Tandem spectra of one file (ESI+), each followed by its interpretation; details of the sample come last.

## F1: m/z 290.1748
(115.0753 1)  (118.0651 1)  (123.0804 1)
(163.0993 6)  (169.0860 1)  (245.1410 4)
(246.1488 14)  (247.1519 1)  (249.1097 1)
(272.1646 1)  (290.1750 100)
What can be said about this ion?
Best ion formula, uncertain: C17H24NO3+. Confidence 0.89. tR 0.8 min.
Assigned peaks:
  115.0753 C6H11O2+
  118.0651 C8H8N+
  123.0804 C8H11O+
  163.0993 C10H13NO+•
  169.0860 C9H13O3+
  245.1410 C15H19NO2+•
  246.1488 C15H20NO2+
  272.1646 C17H22NO2+
  290.1750 precursor

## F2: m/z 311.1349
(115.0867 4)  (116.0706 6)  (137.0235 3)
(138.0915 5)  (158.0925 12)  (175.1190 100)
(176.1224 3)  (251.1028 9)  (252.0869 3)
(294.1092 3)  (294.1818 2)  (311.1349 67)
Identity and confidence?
C13H19N4O5+; most likely C13H18N4O5 as [M+H]+. No structure assigned. Class: Carboxylic acids and derivatives. Confidence 0.99. tR 0.9 min.
Assigned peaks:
  116.0706 C5H10NO2+
  138.0915 C8H12NO+
  158.0925 C6H12N3O2+
  175.1190 C6H15N4O2+
  251.1028 C12H15N2O4+
  311.1349 precursor

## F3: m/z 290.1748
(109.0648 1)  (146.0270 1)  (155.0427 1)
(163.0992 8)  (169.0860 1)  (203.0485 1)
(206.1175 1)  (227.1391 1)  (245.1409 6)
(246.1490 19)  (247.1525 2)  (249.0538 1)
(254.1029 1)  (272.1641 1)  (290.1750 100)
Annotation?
Best ion formula, uncertain: C17H24NO3+. Confidence 0.89. tR 1.0 min.
Assigned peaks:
  163.0992 C10H13NO+•
  169.0860 C9H13O3+
  245.1409 C15H19NO2+•
  246.1490 C15H20NO2+
  272.1641 C17H22NO2+
  290.1750 precursor

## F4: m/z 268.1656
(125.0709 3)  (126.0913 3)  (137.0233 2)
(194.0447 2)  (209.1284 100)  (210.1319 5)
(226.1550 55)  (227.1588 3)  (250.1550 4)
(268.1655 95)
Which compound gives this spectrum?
C13H22N3O3+; most likely C13H21N3O3 as [M+H]+. No structure assigned. Class: Carboxylic acids and derivatives. Confidence 0.94. tR 1.1 min.
Assigned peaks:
  209.1284 C11H17N2O2+
  226.1550 C11H20N3O2+
  250.1550 C13H20N3O2+
  268.1655 precursor
Structure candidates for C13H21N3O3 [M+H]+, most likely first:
  CC(=O)NCCCCC1NC(=O)C2CCCN2C1=O (in silico): 0.21
  not listed: 0.79

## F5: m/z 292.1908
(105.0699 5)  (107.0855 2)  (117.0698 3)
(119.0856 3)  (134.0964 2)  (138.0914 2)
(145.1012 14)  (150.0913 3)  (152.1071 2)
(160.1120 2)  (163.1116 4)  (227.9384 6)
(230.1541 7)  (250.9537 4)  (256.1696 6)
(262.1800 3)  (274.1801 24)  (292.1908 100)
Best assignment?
C17H26NO3+; most likely C17H25NO3 as [M+H]+. No structure assigned. Confidence 0.85. tR 1.1 min.
Assigned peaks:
  105.0699 C8H9+
  107.0855 C8H11+
  117.0698 C9H9+
  119.0856 C9H11+
  134.0964 C9H12N+
  138.0914 C8H12NO+
  145.1012 C11H13+
  150.0913 C9H12NO+
  152.1071 C9H14NO+
  160.1120 C11H14N+
  163.1116 C11H15O+
  230.1541 C15H20NO+
  256.1696 C17H22NO+
  262.1800 C16H24NO2+
  274.1801 C17H24NO2+
  292.1908 precursor

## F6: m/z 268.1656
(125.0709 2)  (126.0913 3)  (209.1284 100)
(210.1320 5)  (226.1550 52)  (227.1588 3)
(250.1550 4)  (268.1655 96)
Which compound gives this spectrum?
C13H22N3O3+; most likely C13H21N3O3 as [M+H]+. No structure assigned. Class: Carboxylic acids and derivatives. Confidence 0.95. tR 1.2 min.
Assigned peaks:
  209.1284 C11H17N2O2+
  226.1550 C11H20N3O2+
  268.1655 precursor
Structure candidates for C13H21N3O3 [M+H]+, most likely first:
  CC(=O)NCCCCC1NC(=O)C2CCCN2C1=O (in silico): 0.21
  not listed: 0.79

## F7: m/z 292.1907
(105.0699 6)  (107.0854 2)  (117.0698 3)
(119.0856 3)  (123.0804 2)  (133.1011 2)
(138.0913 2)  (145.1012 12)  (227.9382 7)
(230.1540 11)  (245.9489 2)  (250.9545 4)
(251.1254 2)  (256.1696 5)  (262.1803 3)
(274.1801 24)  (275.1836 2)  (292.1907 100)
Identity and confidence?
C17H26NO3+; most likely C17H25NO3 as [M+H]+. No structure assigned. Confidence 0.85. tR 1.2 min.
Assigned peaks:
  105.0699 C8H9+
  107.0854 C8H11+
  117.0698 C9H9+
  119.0856 C9H11+
  123.0804 C8H11O+
  133.1011 C10H13+
  138.0913 C8H12NO+
  145.1012 C11H13+
  230.1540 C15H20NO+
  256.1696 C17H22NO+
  262.1803 C16H24NO2+
  274.1801 C17H24NO2+
  292.1907 precursor

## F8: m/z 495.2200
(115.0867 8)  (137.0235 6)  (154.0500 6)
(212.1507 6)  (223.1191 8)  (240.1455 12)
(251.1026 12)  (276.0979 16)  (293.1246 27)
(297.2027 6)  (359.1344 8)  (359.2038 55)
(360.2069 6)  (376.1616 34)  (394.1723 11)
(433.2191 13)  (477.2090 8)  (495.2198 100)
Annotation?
C21H31N6O8+; most likely C21H30N6O8 as [M+H]+. No structure assigned. Class: Carboxylic acids and derivatives. Confidence 1.00. tR 1.3 min.
Assigned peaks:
  115.0867 C5H11N2O+
  137.0235 C7H5O3+
  154.0500 C7H8NO3+
  212.1507 C9H18N5O+
  223.1191 C10H15N4O2+
  276.0979 C13H14N3O4+
  359.1344 C17H19N4O5+
  359.2038 C14H27N6O5+
  376.1616 C17H22N5O5+
  394.1723 C17H24N5O6+
  433.2191 C20H29N6O5+
  477.2090 C21H29N6O7+
  495.2198 precursor

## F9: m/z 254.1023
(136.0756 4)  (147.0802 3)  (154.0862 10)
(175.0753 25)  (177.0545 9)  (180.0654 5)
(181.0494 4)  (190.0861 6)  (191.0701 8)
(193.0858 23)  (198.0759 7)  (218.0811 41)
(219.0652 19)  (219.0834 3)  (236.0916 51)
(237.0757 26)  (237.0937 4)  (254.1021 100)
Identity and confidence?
Composition C12H16NO5+; not identified further. Confidence 1.00. tR 1.4 min.
Assigned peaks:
  136.0756 C8H10NO+
  147.0802 C10H11O+
  154.0862 C8H12NO2+
  175.0753 C11H11O2+
  177.0545 C10H9O3+
  180.0654 C9H10NO3+
  181.0494 C9H9O4+
  190.0861 C11H12NO2+
  191.0701 C11H11O3+
  193.0858 C11H13O3+
  198.0759 C9H12NO4+
  218.0811 C12H12NO3+
  219.0652 C12H11O4+
  236.0916 C12H14NO4+
  237.0757 C12H13O5+
  254.1021 precursor

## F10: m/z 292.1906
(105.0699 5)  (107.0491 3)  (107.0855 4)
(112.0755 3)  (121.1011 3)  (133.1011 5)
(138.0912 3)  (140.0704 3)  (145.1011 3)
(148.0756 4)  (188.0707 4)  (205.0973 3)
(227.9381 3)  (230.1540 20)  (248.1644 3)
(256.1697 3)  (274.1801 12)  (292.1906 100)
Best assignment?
C17H26NO3+; most likely C17H25NO3 as [M+H]+. No structure assigned. Confidence 0.72. tR 1.5 min.
Assigned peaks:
  105.0699 C8H9+
  107.0491 C7H7O+
  107.0855 C8H11+
  112.0755 C6H10NO+
  121.1011 C9H13+
  133.1011 C10H13+
  138.0912 C8H12NO+
  140.0704 C7H10NO2+
  145.1011 C11H13+
  148.0756 C9H10NO+
  230.1540 C15H20NO+
  248.1644 C15H22NO2+
  256.1697 C17H22NO+
  274.1801 C17H24NO2+
  292.1906 precursor

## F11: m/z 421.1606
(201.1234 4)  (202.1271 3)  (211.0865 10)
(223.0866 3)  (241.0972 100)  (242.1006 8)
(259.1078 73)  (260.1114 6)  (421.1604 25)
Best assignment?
C20H25N2O8+; most likely C20H24N2O8 as [M+H]+. No structure assigned. Confidence 0.99. tR 1.6 min.
Assigned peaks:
  211.0865 C13H11N2O+
  241.0972 C14H13N2O2+
  259.1078 C14H15N2O3+
  421.1604 precursor

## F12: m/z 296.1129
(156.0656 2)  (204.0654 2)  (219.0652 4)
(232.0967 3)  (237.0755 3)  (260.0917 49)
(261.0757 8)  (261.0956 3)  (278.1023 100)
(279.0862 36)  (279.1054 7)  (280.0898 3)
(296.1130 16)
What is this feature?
Composition C14H18NO6+; not identified further. Confidence 1.00. tR 1.6 min.
Assigned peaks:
  219.0652 C12H11O4+
  260.0917 C14H14NO4+
  261.0757 C14H13O5+
  278.1023 C14H16NO5+
  279.0862 C14H15O6+
  296.1130 precursor

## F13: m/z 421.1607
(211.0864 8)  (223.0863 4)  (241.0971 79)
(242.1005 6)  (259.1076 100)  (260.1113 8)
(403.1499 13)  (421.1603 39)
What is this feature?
C20H25N2O8+; most likely C20H24N2O8 as [M+H]+. No structure assigned. Confidence 0.99. tR 1.7 min.
Assigned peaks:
  211.0864 C13H11N2O+
  241.0971 C14H13N2O2+
  259.1076 C14H15N2O3+
  403.1499 C20H23N2O7+
  421.1603 precursor

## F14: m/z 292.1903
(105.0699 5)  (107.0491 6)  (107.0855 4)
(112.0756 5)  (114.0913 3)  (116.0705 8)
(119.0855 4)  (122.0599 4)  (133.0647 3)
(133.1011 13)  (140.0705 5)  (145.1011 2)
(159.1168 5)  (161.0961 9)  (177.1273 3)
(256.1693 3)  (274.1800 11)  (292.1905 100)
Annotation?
C17H26NO3+; most likely C17H25NO3 as [M+H]+. No structure assigned. Confidence 0.82. tR 1.8 min.
Assigned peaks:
  105.0699 C8H9+
  107.0491 C7H7O+
  107.0855 C8H11+
  112.0756 C6H10NO+
  114.0913 C6H12NO+
  116.0705 C5H10NO2+
  119.0855 C9H11+
  122.0599 C7H8NO+
  133.0647 C9H9O+
  133.1011 C10H13+
  140.0705 C7H10NO2+
  145.1011 C11H13+
  159.1168 C12H15+
  161.0961 C11H13O+
  177.1273 C12H17O+
  256.1693 C17H22NO+
  274.1800 C17H24NO2+
  292.1905 precursor

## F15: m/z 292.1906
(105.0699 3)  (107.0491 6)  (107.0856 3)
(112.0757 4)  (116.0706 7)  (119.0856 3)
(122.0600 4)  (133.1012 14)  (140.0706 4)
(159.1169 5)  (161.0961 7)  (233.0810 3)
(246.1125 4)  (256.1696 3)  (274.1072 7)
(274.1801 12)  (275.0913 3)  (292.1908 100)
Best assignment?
Composition C17H26NO3+; not identified further. Confidence 1.00. tR 1.9 min.
Assigned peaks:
  105.0699 C8H9+
  107.0491 C7H7O+
  107.0856 C8H11+
  112.0757 C6H10NO+
  116.0706 C5H10NO2+
  119.0856 C9H11+
  122.0600 C7H8NO+
  133.1012 C10H13+
  140.0706 C7H10NO2+
  159.1169 C12H15+
  161.0961 C11H13O+
  256.1696 C17H22NO+
  274.1801 C17H24NO2+
  292.1908 precursor

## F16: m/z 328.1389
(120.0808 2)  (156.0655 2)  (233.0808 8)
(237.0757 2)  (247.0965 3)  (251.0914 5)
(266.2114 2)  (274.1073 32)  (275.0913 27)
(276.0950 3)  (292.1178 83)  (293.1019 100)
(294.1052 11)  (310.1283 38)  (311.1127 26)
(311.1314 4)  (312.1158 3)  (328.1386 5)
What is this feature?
Composition C15H22NO7+; not identified further. Confidence 1.00. tR 1.9 min.
Assigned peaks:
  233.0808 C13H13O4+
  251.0914 C13H15O5+
  274.1073 C15H16NO4+
  275.0913 C15H15O5+
  292.1178 C15H18NO5+
  293.1019 C15H17O6+
  310.1283 C15H20NO6+
  311.1127 C15H19O7+
  328.1386 precursor

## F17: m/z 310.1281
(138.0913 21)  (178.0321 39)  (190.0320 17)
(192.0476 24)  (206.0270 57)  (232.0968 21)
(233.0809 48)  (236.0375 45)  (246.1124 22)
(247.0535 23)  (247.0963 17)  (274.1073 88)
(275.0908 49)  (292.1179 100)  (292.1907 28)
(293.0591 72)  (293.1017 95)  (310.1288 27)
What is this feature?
Composition C15H20NO6+; not identified further. Confidence 0.99. tR 1.9 min.
Assigned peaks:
  138.0913 C8H12NO+
  232.0968 C13H14NO3+
  233.0809 C13H13O4+
  246.1124 C14H16NO3+
  247.0963 C14H15O4+
  274.1073 C15H16NO4+
  275.0908 C15H15O5+
  292.1179 C15H18NO5+
  293.1017 C15H17O6+
  310.1288 precursor

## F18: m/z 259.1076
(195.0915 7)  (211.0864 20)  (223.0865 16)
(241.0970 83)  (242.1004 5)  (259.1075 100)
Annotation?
C14H15N2O3+; most likely C14H14N2O3 as [M+H]+. No structure assigned. Class: Harmala alkaloids. Confidence 1.00. tR 2.0 min.
Assigned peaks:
  195.0915 C13H11N2+
  211.0864 C13H11N2O+
  223.0865 C14H11N2O+
  241.0970 C14H13N2O2+
  259.1075 precursor
Structure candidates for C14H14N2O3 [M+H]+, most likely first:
  Pyridindolol, OCc1cc2c([nH]c3ccccc32)c(C(O)CO)n1: 0.30
  OCC(O)C(O)c1nccc2c1[nH]c1ccccc12 (in silico): 0.08
  not listed: 0.62

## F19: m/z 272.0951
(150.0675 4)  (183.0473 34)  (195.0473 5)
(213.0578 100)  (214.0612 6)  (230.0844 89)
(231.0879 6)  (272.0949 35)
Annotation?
Composition C12H18NO4S+; not identified further. Confidence 0.99. tR 2.0 min.
Assigned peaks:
  183.0473 C9H11O2S+
  195.0473 C10H11O2S+
  213.0578 C10H13O3S+
  230.0844 C10H16NO3S+
  272.0949 precursor

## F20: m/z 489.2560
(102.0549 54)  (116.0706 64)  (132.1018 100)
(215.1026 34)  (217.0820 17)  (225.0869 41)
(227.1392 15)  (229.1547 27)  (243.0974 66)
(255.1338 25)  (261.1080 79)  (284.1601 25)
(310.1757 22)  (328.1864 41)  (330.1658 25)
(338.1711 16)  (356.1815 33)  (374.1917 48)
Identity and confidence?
C21H37N4O9+; most likely C21H36N4O9 as [M+H]+. No structure assigned. Confidence 0.96. tR 2.0 min.
Assigned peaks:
  102.0549 C4H8NO2+
  116.0706 C5H10NO2+
  132.1018 C6H14NO2+
  215.1026 C9H15N2O4+
  217.0820 C8H13N2O5+
  225.0869 C10H13N2O4+
  227.1392 C11H19N2O3+
  229.1547 C11H21N2O3+
  243.0974 C10H15N2O5+
  255.1338 C12H19N2O4+
  261.1080 C10H17N2O6+
  284.1601 C13H22N3O4+
  310.1757 C15H24N3O4+
  328.1864 C15H26N3O5+
  330.1658 C14H24N3O6+
  338.1711 C16H24N3O5+
  356.1815 C16H26N3O6+
  374.1917 C16H28N3O7+

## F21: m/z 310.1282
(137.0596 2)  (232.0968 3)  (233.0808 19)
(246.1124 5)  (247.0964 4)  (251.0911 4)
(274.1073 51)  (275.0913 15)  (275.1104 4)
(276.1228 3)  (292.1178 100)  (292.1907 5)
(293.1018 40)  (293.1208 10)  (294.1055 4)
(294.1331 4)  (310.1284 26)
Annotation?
C15H20NO6+; most likely C15H19NO6 as [M+H]+. No structure assigned. Confidence 0.97. tR 2.0 min.
Assigned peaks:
  233.0808 C13H13O4+
  246.1124 C14H16NO3+
  251.0911 C13H15O5+
  274.1073 C15H16NO4+
  275.0913 C15H15O5+
  292.1178 C15H18NO5+
  293.1018 C15H17O6+
  310.1284 precursor

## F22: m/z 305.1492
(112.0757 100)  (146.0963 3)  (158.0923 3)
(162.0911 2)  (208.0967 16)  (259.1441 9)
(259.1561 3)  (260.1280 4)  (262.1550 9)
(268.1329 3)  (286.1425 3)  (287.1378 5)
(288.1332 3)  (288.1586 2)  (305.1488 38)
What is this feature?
C16H21N2O4+; most likely C16H20N2O4 as [M+H]+. No structure assigned. Class: Carboxylic acids and derivatives. Confidence 0.95. tR 2.1 min.
Assigned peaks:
  112.0757 C6H10NO+
  208.0967 C11H14NO3+
  259.1441 C15H19N2O2+
  260.1280 C15H18NO3+
  287.1378 C16H19N2O3+
  305.1488 precursor
Structure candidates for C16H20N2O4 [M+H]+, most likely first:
  CC(=O)N1CCCC1C(=O)NC(Cc1ccccc1)C(=O)O: 0.23
  CC(=O)NC(Cc1ccccc1)C(=O)N1CCCC1C(=O)O: 0.04
  not listed: 0.73

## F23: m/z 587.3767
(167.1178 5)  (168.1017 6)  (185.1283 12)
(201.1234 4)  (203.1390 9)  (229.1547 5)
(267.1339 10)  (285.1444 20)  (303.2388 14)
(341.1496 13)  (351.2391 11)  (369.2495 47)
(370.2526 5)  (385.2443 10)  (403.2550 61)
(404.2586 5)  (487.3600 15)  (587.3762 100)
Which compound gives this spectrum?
Not annotated. tR 2.1 min.

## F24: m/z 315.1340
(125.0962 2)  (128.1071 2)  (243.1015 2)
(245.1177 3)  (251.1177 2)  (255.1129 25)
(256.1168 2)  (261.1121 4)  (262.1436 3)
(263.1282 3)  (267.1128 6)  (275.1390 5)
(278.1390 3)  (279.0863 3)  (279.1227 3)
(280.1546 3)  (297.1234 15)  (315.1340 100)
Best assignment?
C17H19N2O4+; most likely C17H18N2O4 as [M+H]+. No structure assigned. Confidence 0.84. tR 2.1 min.
Assigned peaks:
  125.0962 C8H13O+
  128.1071 C7H14NO+
  243.1015 C15H15O3+
  245.1177 C15H17O3+
  251.1177 C16H15N2O+
  255.1129 C15H15N2O2+
  261.1121 C15H17O4+
  267.1128 C16H15N2O2+
  297.1234 C17H17N2O3+
  315.1340 precursor

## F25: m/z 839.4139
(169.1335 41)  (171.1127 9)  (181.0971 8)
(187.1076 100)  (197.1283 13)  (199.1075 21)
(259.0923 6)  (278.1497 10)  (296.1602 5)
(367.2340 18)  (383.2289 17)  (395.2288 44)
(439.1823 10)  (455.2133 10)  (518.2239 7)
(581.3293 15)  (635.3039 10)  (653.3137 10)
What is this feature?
Unknown. tR 2.1 min.

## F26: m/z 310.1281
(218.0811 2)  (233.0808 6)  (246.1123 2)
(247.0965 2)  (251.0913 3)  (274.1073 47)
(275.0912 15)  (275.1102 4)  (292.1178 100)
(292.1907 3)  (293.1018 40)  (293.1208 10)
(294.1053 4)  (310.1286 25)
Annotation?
C15H20NO6+; most likely C15H19NO6 as [M+H]+. No structure assigned. Confidence 0.98. tR 2.1 min.
Assigned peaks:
  233.0808 C13H13O4+
  274.1073 C15H16NO4+
  275.0912 C15H15O5+
  292.1178 C15H18NO5+
  293.1018 C15H17O6+
  310.1286 precursor

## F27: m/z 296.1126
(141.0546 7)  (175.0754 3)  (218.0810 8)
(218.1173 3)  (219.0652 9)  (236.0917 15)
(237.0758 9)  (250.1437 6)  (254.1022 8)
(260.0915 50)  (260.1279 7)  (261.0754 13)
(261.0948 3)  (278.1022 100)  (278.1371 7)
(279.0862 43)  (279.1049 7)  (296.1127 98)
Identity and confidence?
C14H18NO6+; most likely C14H17NO6 as [M+H]+. No structure assigned. Confidence 0.92. tR 2.1 min.
Assigned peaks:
  141.0546 C7H9O3+
  218.0810 C12H12NO3+
  219.0652 C12H11O4+
  236.0917 C12H14NO4+
  237.0758 C12H13O5+
  254.1022 C12H16NO5+
  260.0915 C14H14NO4+
  261.0754 C14H13O5+
  278.1022 C14H16NO5+
  279.0862 C14H15O6+
  296.1127 precursor

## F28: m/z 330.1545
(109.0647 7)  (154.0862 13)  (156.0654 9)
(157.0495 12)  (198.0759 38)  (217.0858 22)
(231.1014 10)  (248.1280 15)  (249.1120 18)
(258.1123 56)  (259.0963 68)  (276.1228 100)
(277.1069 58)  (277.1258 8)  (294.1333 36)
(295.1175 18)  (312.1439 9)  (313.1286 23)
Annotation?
Composition C15H24NO7+; not identified further. Confidence 1.00. tR 2.1 min.
Assigned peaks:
  109.0647 C7H9O+
  154.0862 C8H12NO2+
  156.0654 C7H10NO3+
  157.0495 C7H9O4+
  198.0759 C9H12NO4+
  217.0858 C13H13O3+
  231.1014 C14H15O3+
  248.1280 C14H18NO3+
  249.1120 C14H17O4+
  258.1123 C15H16NO3+
  259.0963 C15H15O4+
  276.1228 C15H18NO4+
  277.1069 C15H17O5+
  294.1333 C15H20NO5+
  295.1175 C15H19O6+
  312.1439 C15H22NO6+
  313.1286 C15H21O7+

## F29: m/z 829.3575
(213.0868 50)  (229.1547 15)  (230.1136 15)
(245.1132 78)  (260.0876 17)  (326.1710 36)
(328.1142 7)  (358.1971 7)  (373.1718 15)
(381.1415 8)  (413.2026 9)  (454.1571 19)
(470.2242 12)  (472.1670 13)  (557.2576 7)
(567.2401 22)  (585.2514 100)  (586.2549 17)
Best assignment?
No annotation. tR 2.2 min.

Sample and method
Organism or sample type: Streptomyces sp.
Instrument: Q Exactive
Material: culture extract
Time: 14 days
Method: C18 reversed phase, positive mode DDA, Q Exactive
Extract: methanol
Medium: ISP-2 agar
Dataset: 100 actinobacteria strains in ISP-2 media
